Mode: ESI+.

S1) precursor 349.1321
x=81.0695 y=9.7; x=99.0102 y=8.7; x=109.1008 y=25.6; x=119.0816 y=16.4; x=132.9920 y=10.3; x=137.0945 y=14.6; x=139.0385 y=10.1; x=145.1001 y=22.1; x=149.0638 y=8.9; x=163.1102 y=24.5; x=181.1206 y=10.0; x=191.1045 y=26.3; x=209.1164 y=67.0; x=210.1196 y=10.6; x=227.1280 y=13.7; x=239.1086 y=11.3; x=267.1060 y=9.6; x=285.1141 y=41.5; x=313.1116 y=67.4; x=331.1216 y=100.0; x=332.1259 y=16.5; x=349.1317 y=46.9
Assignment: Ion C15H25O7S+, likely [M+H]+ of C15H24O7S; structure open. tR 15.1 min.
Peak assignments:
81.0695 C6H9+
109.1008 C8H13+
139.0385 C7H7O3+
145.1001 C11H13+
149.0638 C6H13O2S+
209.1164 C12H17O3+
227.1280 C12H19O4+
239.1086 C13H19O2S+
267.1060 C14H19O3S+
285.1141 C14H21O4S+
313.1116 C15H21O5S+
331.1216 C15H23O6S+
349.1317 precursor
Candidates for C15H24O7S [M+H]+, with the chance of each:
Thiocladospolide G, CC1CCCCCC(O)C(=O)CC(SCC(O)C(=O)O)C(=O)O1, p=21%
CC1CCCCCC(O)C(=O)C(SCC(O)C(=O)O)CC(=O)O1 (in silico), p=3%
other, p=76%

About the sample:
Source: Cladosporium sp.
Sample metadata: treatment: EGCG bioconversion by fungus; medium: potato dextrose agar
Title: 15 fungal isolates bioconversion EGCG
Keywords: flavan-3-ol B-ring fission analogues, Fuzhuan brick tea, dark teas, solid-state fermentation system, fungi, inclusion complexation
